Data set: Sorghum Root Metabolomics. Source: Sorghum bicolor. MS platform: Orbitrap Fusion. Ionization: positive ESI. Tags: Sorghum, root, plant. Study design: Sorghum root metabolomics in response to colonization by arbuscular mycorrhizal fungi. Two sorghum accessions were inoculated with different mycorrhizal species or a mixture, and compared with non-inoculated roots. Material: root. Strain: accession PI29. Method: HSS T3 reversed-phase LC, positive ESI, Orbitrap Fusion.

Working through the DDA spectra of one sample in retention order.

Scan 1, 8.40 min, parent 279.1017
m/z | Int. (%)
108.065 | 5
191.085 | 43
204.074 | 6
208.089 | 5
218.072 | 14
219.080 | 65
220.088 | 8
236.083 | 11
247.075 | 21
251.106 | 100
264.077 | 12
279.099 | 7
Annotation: Ion formula C18H15O3+; adduct and structure open. (p = 1.00).
Fragment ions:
- 279.099: precursor
- 264.077: C17H12O3+•
- 251.106: C17H15O2+ (loss of CO)
- 247.075: C17H11O2+ (loss of CH4O)
- 236.083: C16H12O2+•
- 219.080: C16H11O+ (loss of C2H4O2)
- 218.072: C16H10O+•
- 191.085: C15H11+ (loss of C3H4O3)

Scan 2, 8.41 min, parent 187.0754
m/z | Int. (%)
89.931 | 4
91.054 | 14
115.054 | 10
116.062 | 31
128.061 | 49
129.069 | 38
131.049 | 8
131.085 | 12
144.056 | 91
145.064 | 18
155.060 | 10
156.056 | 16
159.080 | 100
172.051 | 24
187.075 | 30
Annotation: Ion formula C12H11O2+; adduct and structure open. (p = 1.00).
Fragment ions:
- 187.075: precursor
- 172.051: C11H8O2+•
- 159.080: C11H11O+ (loss of CO)
- 156.056: C11H8O+•
- 145.064: C10H9O+ (loss of C2H2O)
- 144.056: C10H8O+•
- 131.085: C10H11+ (loss of C2O2)
- 131.049: C9H7O+ (loss of C3H4O)
- 129.069: C10H9+ (loss of C2H2O2)
- 128.061: C10H8+•
- 116.062: C9H8+•
- 115.054: C9H7+ (loss of C3H4O2)
- 91.054: C7H7+ (loss of C5H4O2)

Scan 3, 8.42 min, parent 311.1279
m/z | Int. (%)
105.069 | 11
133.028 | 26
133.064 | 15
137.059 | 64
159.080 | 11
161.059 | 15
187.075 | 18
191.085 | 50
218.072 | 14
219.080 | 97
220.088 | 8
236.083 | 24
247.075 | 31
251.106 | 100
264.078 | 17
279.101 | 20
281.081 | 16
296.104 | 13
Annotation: Ion formula C19H19O4+; adduct and structure open. (p = 1.00).
Fragment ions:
- 296.104: C18H16O4+•
- 281.081: C17H13O4+ (loss of C2H6)
- 279.101: C18H15O3+ (loss of CH4O)
- 264.078: C17H12O3+•
- 251.106: C17H15O2+ (loss of C2H4O2)
- 247.075: C17H11O2+ (loss of C2H8O2)
- 236.083: C16H12O2+•
- 219.080: C16H11O+ (loss of C3H8O3)
- 218.072: C16H10O+•
- 191.085: C15H11+
- 187.075: C12H11O2+
- 161.059: C10H9O2+
- 159.080: C11H11O+
- 137.059: C8H9O2+
- 133.064: C9H9O+
- 133.028: C8H5O2+
- 105.069: C8H9+

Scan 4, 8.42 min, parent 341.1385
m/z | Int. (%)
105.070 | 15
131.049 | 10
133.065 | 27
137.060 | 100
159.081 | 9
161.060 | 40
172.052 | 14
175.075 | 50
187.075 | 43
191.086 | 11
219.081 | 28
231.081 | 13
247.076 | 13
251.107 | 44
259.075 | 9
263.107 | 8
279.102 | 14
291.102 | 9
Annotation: Ion formula C20H21O5+; adduct and structure open. (p = 1.00).
Fragment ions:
- 231.081: C17H11O+
- 219.081: C16H11O+
- 191.086: C15H11+
- 187.075: C12H11O2+
- 175.075: C11H11O2+
- 172.052: C11H8O2+•
- 161.060: C10H9O2+
- 159.081: C11H11O+
- 137.060: C8H9O2+
- 133.065: C9H9O+
- 131.049: C9H7O+
- 105.070: C8H9+
Structure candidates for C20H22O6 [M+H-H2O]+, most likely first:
- Dehydrodiconiferyl alcohol, COc1cc(C2Oc3c(OC)cc(C=CCO)cc3C2CO)ccc1O, p=0.09
- COc1cc(C2Oc3cc(C=CCO)cc(OC)c3C2CO)ccc1O, p=0.03
- not listed, p=0.88

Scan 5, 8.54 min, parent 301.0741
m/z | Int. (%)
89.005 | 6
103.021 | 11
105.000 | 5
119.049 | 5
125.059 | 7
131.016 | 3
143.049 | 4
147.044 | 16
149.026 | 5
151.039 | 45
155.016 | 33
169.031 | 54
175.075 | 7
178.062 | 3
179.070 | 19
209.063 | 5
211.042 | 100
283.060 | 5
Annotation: C13H17O6S+; most likely C13H16O6S as [M+H]+. No structure assigned. (p = 0.99).
Fragment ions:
- 211.042: C10H11O3S+ (loss of C3H6O3)
- 179.070: C10H11O3+
- 175.075: C11H11O2+
- 169.031: C8H9O2S+
- 155.016: C7H7O2S+
- 151.039: C8H7O3+
- 149.026: C5H9O3S+
- 147.044: C9H7O2+
- 125.059: C7H9O2+
- 119.049: C8H7O+
- 105.000: C3H5O2S+
- 103.021: C4H7OS+
- 89.005: C3H5OS+
Structure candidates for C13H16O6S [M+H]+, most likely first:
- COc1cc(C(=O)CCSCC(O)C(=O)O)ccc1O (in silico), p=0.22
- not listed, p=0.78

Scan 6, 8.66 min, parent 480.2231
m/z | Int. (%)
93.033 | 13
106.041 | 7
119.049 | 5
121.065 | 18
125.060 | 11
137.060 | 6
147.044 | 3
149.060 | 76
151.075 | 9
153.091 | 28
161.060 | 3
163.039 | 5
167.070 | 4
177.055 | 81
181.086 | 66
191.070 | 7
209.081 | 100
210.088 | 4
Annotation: C24H34NO9+; most likely C24H30O9 as [M+NH4]+. No structure assigned. (p = 0.97).
Fragment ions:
- 209.081: C11H13O4+
- 191.070: C11H11O3+
- 181.086: C10H13O3+
- 177.055: C10H9O3+
- 167.070: C9H11O3+
- 163.039: C9H7O3+
- 153.091: C9H13O2+
- 151.075: C9H11O2+
- 149.060: C9H9O2+
- 137.060: C8H9O2+
- 125.060: C7H9O2+
- 121.065: C8H9O+
- 119.049: C8H7O+
- 93.033: C6H5O+

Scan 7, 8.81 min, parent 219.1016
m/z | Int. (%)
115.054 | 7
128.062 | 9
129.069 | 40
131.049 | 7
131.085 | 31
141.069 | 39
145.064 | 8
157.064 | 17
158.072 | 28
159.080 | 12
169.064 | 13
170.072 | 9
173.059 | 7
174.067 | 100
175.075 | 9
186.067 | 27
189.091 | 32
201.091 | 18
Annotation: Ion formula C13H15O3+; adduct and structure open. (p = 1.00).
Fragment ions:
- 201.091: C13H13O2+ (loss of H2O)
- 189.091: C12H13O2+ (loss of CH2O)
- 186.067: C12H10O2+•
- 175.075: C11H11O2+ (loss of C2H4O)
- 174.067: C11H10O2+•
- 173.059: C11H9O2+ (loss of C2H6O)
- 169.064: C12H9O+ (loss of CH6O2)
- 159.080: C11H11O+ (loss of C2H4O2)
- 158.072: C11H10O+•
- 157.064: C11H9O+ (loss of C2H6O2)
- 145.064: C10H9O+ (loss of C3H6O2)
- 141.069: C11H9+ (loss of C2H6O3)
- 131.085: C10H11+ (loss of C3H4O3)
- 131.049: C9H7O+ (loss of C4H8O2)
- 129.069: C10H9+ (loss of C3H6O3)
- 115.054: C9H7+

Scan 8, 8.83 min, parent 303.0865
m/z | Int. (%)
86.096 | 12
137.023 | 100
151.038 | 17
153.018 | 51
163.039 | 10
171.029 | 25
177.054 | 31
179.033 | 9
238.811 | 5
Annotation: C16H15O6+ fits the precursor and fragments; [M+H]+ of C16H14O6. Structure not assigned.
Fragment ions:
- 179.033: C9H7O4+
- 177.054: C10H9O3+
- 171.029: C7H7O5+
- 163.039: C9H7O3+
- 153.018: C7H5O4+
- 151.038: C8H7O3+
- 137.023: C7H5O3+

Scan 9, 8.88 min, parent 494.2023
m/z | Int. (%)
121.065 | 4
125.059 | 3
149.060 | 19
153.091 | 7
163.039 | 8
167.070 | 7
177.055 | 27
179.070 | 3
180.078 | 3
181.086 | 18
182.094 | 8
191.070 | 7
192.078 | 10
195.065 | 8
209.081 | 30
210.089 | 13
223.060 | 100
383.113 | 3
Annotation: C24H32NO10+; most likely C24H28O10 as [M+NH4]+. No structure assigned. (p = 0.99).
Fragment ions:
- 223.060: C11H11O5+
- 210.089: C11H14O4+•
- 209.081: C11H13O4+
- 195.065: C10H11O4+
- 192.078: C11H12O3+•
- 191.070: C11H11O3+
- 181.086: C10H13O3+
- 177.055: C10H9O3+
- 167.070: C9H11O3+
- 163.039: C9H7O3+
- 153.091: C9H13O2+
- 149.060: C9H9O2+
- 121.065: C8H9O+
Structure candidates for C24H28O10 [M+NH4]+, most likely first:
- COc1cc(C(=O)C(COC(C)=O)Oc2c(OC)cc(C)cc2OC)cc(OC)c1OC(C)=O, p=0.08
- COc1cc(C(OC(C)=O)C(C)Oc2c(OC)cc(C=CC(=O)O)cc2OC)cc(OC)c1O (in silico), p=0.04
- not listed, p=0.88

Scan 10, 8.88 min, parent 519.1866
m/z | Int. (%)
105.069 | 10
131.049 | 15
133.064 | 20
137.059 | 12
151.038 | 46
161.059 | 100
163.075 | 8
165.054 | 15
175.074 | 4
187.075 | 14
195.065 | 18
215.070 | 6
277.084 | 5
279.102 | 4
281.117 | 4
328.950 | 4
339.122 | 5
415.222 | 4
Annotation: Ion formula C26H31O11+; adduct and structure open. (p = 0.98).
Fragment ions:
- 339.122: C20H19O5+
- 281.117: C18H17O3+
- 277.084: C18H13O3+
- 215.070: C13H11O3+
- 195.065: C10H11O4+
- 187.075: C12H11O2+
- 165.054: C9H9O3+
- 163.075: C10H11O2+
- 161.059: C10H9O2+
- 151.038: C8H7O3+
- 137.059: C8H9O2+
- 133.064: C9H9O+
- 131.049: C9H7O+
- 105.069: C8H9+

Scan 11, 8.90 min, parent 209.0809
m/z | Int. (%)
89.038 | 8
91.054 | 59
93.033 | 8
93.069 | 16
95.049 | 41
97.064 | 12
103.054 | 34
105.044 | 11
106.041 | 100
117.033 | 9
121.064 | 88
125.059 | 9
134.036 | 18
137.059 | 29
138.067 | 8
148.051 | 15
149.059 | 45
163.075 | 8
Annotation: Ion formula C11H13O4+; adduct and structure open. (p = 1.00).
Fragment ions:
- 163.075: C10H11O2+ (loss of CH2O2)
- 149.059: C9H9O2+ (loss of C2H4O2)
- 148.051: C9H8O2+•
- 137.059: C8H9O2+ (loss of C3H4O2)
- 134.036: C8H6O2+•
- 125.059: C7H9O2+ (loss of C4H4O2)
- 121.064: C8H9O+ (loss of C3H4O3)
- 117.033: C8H5O+ (loss of C3H8O3)
- 106.041: C7H6O+•
- 103.054: C8H7+
- 97.064: C6H9O+
- 95.049: C6H7O+
- 93.069: C7H9+
- 93.033: C6H5O+
- 91.054: C7H7+
- 89.038: C7H5+

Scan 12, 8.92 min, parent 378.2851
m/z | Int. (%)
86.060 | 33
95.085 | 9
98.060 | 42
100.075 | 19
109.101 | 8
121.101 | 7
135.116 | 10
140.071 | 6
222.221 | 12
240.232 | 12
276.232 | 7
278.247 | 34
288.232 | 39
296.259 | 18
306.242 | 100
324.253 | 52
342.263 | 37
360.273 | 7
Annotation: C19H40NO6+; most likely C19H39NO6 as [M+H]+. No structure assigned. (p = 0.97).
Fragment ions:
- 360.273: C19H38NO5+ (loss of H2O)
- 342.263: C19H36NO4+ (loss of 2 H2O)
- 324.253: C19H34NO3+ (loss of 3 H2O)
- 306.242: C19H32NO2+ (loss of H8O4)
- 288.232: C19H30NO+ (loss of H10O5)
- 278.247: C18H32NO+
- 240.232: C15H30NO+
- 140.071: C7H10NO2+
- 135.116: C10H15+
- 121.101: C9H13+
- 109.101: C8H13+
- 100.075: C5H10NO+
- 98.060: C5H8NO+
- 95.085: C7H11+
- 86.060: C4H8NO+
Structure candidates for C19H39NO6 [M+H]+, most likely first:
- OCCCCC(O)CCCCCCCCC(O)C1NC(CO)C(O)C1O (in silico), p=0.06
- OCCCC(O)CCCCCCCCCC(O)C1NC(CO)C(O)C1O (in silico), p=0.04
- not listed, p=0.90

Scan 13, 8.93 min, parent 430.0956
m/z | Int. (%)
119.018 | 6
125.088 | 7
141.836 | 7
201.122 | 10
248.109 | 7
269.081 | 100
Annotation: Unassigned.

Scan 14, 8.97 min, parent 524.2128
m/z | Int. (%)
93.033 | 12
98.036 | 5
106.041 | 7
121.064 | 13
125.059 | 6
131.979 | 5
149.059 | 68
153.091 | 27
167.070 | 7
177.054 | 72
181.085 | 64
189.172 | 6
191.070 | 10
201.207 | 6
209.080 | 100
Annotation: Ion formula C25H34NO11+; adduct and structure open. (p = 0.99).
Fragment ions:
- 209.080: C11H13O4+
- 191.070: C11H11O3+
- 181.085: C10H13O3+
- 177.054: C10H9O3+
- 167.070: C9H11O3+
- 153.091: C9H13O2+
- 149.059: C9H9O2+
- 125.059: C7H9O2+
- 121.064: C8H9O+
- 93.033: C6H5O+

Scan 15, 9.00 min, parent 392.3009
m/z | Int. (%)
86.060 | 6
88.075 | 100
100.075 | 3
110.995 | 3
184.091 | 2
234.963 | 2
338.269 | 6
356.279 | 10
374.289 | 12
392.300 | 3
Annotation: C20H42NO6+; most likely C20H41NO6 as [M+H]+. No structure assigned. (p = 0.90).
Fragment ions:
- 392.300: precursor
- 374.289: C20H40NO5+ (loss of H2O)
- 356.279: C20H38NO4+ (loss of 2 H2O)
- 88.075: C4H10NO+
- 86.060: C4H8NO+

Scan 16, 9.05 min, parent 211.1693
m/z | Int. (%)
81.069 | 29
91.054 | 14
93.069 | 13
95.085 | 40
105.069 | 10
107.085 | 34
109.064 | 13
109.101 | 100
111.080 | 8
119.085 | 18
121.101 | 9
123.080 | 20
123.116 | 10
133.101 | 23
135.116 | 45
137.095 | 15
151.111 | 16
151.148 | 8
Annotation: Ion formula C13H23O2+; adduct and structure open. (p = 1.00).
Fragment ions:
- 151.148: C11H19+ (loss of C2H4O2)
- 151.111: C10H15O+ (loss of C3H8O)
- 137.095: C9H13O+ (loss of C4H10O)
- 135.116: C10H15+ (loss of C3H8O2)
- 133.101: C10H13+ (loss of C3H10O2)
- 123.116: C9H15+ (loss of C4H8O2)
- 123.080: C8H11O+ (loss of C5H12O)
- 121.101: C9H13+ (loss of C4H10O2)
- 111.080: C7H11O+
- 109.101: C8H13+
- 109.064: C7H9O+
- 107.085: C8H11+
- 105.069: C8H9+
- 95.085: C7H11+
- 93.069: C7H9+
- 91.054: C7H7+
- 81.069: C6H9+

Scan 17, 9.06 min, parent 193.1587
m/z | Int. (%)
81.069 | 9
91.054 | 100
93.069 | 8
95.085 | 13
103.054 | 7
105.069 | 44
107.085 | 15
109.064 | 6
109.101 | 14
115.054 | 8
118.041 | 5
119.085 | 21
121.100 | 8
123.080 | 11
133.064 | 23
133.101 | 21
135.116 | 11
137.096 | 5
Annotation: Ion formula C13H21O+; adduct and structure open. (p = 1.00).
Fragment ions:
- 137.096: C9H13O+ (loss of C4H8)
- 135.116: C10H15+ (loss of C3H6O)
- 133.101: C10H13+ (loss of C3H8O)
- 123.080: C8H11O+ (loss of C5H10)
- 121.100: C9H13+ (loss of C4H8O)
- 119.085: C9H11+ (loss of C4H10O)
- 109.101: C8H13+ (loss of C5H8O)
- 109.064: C7H9O+ (loss of C6H12)
- 107.085: C8H11+ (loss of C5H10O)
- 105.069: C8H9+ (loss of C5H12O)
- 103.054: C8H7+ (loss of C5H14O)
- 95.085: C7H11+ (loss of C6H10O)
- 93.069: C7H9+
- 91.054: C7H7+
- 81.069: C6H9+

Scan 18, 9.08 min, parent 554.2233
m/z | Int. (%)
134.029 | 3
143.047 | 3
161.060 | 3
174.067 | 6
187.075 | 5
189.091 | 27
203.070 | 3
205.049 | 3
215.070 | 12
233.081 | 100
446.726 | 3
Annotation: C26H36NO12+; most likely C26H32O12 as [M+NH4]+. No structure assigned. Likely class: Lignan glycosides. (p = 0.99).
Fragment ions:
- 233.081: C13H13O4+
- 215.070: C13H11O3+
- 189.091: C12H13O2+
- 187.075: C12H11O2+

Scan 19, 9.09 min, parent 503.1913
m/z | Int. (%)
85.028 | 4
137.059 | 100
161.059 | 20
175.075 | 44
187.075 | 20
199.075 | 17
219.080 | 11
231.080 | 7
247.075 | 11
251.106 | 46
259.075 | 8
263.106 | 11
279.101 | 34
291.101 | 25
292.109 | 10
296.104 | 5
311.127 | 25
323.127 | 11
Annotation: Ion formula C26H31O10+; adduct and structure open. (p = 1.00).
Fragment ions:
- 323.127: C20H19O4+
- 311.127: C19H19O4+
- 292.109: C19H16O3+•
- 291.101: C19H15O3+
- 279.101: C18H15O3+
- 263.106: C18H15O2+
- 259.075: C18H11O2+
- 251.106: C17H15O2+
- 247.075: C17H11O2+
- 231.080: C17H11O+
- 219.080: C16H11O+
- 199.075: C13H11O2+
- 187.075: C12H11O2+
- 175.075: C11H11O2+
- 161.059: C10H9O2+
- 137.059: C8H9O2+
- 85.028: C4H5O2+

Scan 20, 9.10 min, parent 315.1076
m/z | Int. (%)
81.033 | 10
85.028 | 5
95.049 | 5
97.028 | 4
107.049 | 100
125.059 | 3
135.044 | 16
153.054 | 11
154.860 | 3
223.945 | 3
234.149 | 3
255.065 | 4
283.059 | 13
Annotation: C14H19O8+; most likely C14H18O8 as [M+H]+. No structure assigned. (p = 0.72).
Fragment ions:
- 153.054: C8H9O3+
- 135.044: C8H7O2+
- 107.049: C7H7O+
- 95.049: C6H7O+
- 85.028: C4H5O2+
- 81.033: C5H5O+

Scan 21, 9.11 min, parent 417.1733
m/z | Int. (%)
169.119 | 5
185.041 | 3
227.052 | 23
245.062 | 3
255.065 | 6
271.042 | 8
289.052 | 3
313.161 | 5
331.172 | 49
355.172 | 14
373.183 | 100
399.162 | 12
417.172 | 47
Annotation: C17H30NaO10+; most likely C17H30O10 as [M+Na]+. No structure assigned. Likely class: Fatty Acyls. (p = 0.95).
Fragment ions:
- 417.172: precursor
- 399.162: C17H28NaO9+ (loss of H2O)
- 373.183: C16H30NaO8+ (loss of CO2)
- 355.172: C16H28NaO7+ (loss of CH2O3)
- 331.172: C14H28NaO7+ (loss of C3H2O3)
- 313.161: C14H26NaO6+
- 271.042: C9H12NaO8+
- 227.052: C8H12NaO6+
- 169.119: C8H18NaO2+

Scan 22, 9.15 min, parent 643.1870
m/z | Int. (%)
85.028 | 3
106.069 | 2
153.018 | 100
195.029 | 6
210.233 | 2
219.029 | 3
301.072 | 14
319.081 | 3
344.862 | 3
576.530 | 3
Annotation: Ion formula C28H35O17+; adduct and structure open. (p = 0.97).
Fragment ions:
- 153.018: C7H5O4+

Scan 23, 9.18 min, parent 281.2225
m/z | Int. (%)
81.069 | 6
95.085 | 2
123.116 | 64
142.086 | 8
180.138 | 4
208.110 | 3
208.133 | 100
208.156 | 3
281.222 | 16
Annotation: C16H29N2O2+; most likely C16H28N2O2 as [M+H]+. No structure assigned. (p = 0.97).
Fragment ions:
- 281.222: precursor
- 208.133: C12H18NO2+ (loss of C4H11N)
- 180.138: C11H18NO+
- 142.086: C7H12NO2+
- 123.116: C9H15+
- 81.069: C6H9+
Structure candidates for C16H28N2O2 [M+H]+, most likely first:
- CC(C)C1CC(=O)N(C2CC(C)(C)NC(C)(C)C2)C1=O, p=0.23
- CCCC1CC(=O)N(C2CC(C)(C)NC(C)(C)C2)C1=O, p=0.08
- not listed, p=0.69

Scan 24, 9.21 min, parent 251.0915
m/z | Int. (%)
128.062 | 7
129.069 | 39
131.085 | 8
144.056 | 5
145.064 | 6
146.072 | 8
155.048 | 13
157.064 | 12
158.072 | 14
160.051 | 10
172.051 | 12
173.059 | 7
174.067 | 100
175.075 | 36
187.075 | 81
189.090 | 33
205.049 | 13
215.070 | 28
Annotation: C13H15O5+; most likely C13H14O5 as [M+H]+. No structure assigned. (p = 0.98).
Fragment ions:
- 215.070: C13H11O3+ (loss of 2 H2O)
- 205.049: C11H9O4+ (loss of C2H6O)
- 189.090: C12H13O2+ (loss of CH2O3)
- 187.075: C12H11O2+ (loss of CH2O2 + H2O)
- 175.075: C11H11O2+ (loss of C2H4O3)
- 174.067: C11H10O2+•
- 173.059: C11H9O2+ (loss of C2H6O3)
- 172.051: C11H8O2+•
- 160.051: C10H8O2+•
- 158.072: C11H10O+•
- 157.064: C11H9O+ (loss of C2H6O4)
- 155.048: C11H7O+ (loss of C2H8O4)
- 145.064: C10H9O+
- 131.085: C10H11+
- 129.069: C10H9+

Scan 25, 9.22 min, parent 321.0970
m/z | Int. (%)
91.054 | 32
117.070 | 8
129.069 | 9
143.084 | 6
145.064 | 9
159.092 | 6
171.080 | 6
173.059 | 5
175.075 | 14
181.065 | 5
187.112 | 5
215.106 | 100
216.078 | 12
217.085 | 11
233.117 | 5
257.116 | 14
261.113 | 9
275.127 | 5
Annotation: Ion formula probably C16H17O7+. (p = 0.52).
Fragment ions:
- 233.117: C14H17O3+ (loss of C2O4)
- 217.085: C13H13O3+
- 216.078: C13H12O3+•
- 215.106: C14H15O2+
- 181.065: C13H9O+
- 175.075: C11H11O2+
- 173.059: C11H9O2+
- 171.080: C12H11O+
- 145.064: C10H9O+
- 143.084: C11H11+
- 129.069: C10H9+
- 117.070: C9H9+
- 91.054: C7H7+

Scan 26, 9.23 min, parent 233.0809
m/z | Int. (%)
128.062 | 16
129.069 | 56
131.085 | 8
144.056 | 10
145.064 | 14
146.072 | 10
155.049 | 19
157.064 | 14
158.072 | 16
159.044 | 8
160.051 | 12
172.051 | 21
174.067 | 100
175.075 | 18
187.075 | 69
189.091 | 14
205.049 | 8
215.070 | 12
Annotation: Ion formula C13H13O4+; adduct and structure open. (p = 1.00).
Fragment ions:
- 215.070: C13H11O3+ (loss of H2O)
- 205.049: C11H9O4+ (loss of C2H4)
- 189.091: C12H13O2+ (loss of CO2)
- 187.075: C12H11O2+ (loss of CH2O2)
- 175.075: C11H11O2+ (loss of C2H2O2)
- 174.067: C11H10O2+•
- 172.051: C11H8O2+•
- 160.051: C10H8O2+•
- 159.044: C10H7O2+ (loss of C3H6O2)
- 158.072: C11H10O+•
- 157.064: C11H9O+ (loss of C2H4O3)
- 155.049: C11H7O+ (loss of C2H6O3)
- 145.064: C10H9O+ (loss of C3H4O3)
- 131.085: C10H11+
- 129.069: C10H9+
- 128.062: C10H8+•

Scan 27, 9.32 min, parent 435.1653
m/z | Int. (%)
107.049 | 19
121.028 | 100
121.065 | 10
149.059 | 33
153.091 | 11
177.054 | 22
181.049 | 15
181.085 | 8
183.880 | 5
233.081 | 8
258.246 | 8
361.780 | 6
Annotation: Ion formula C22H27O9+; adduct and structure open. (p = 0.94).
Fragment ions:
- 181.085: C10H13O3+
- 181.049: C9H9O4+
- 177.054: C10H9O3+
- 153.091: C9H13O2+
- 149.059: C9H9O2+
- 121.065: C8H9O+
- 121.028: C7H5O2+
- 107.049: C7H7O+
Structure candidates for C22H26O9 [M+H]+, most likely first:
- Inflatin D, COc1cc(=O)oc2c1C(OC1OC(C)C(C)c3oc(=O)cc(OC)c31)OC(C)C2C, p=0.12
- not listed, p=0.88

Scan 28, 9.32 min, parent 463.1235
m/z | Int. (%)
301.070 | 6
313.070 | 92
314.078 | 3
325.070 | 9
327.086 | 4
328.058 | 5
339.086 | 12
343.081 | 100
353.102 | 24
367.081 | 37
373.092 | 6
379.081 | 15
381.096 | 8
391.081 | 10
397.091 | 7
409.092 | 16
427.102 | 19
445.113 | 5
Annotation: Isoscoparin, C22H22O11, [M+H]+, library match (level 2). SMILES c1(-c2ccc(O)c(OC)c2)cc(=O)c2c(O)c(C3OC(CO)C(O)C(O)C3O)c(O)cc2o1 The spectrum does not separate it from Swertiajaponin (COc1cc2oc(-c3ccc(O)c(O)c3)cc(=O)c2c(O)c1C1OC(CO)C(O)C(O)C1O). (Phenylpropanoids and polyketides > Flavonoids).
Fragment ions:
- 397.091: C21H17O8+ (loss of CH6O3)
- 381.096: C21H17O7+ (loss of CH6O4)
- 325.070: C18H13O6+
- 313.070: C17H13O6+
- 301.070: C16H13O6+

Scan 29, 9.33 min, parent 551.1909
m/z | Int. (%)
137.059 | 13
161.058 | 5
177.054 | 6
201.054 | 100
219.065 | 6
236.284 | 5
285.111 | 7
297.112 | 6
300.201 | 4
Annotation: Not annotated.
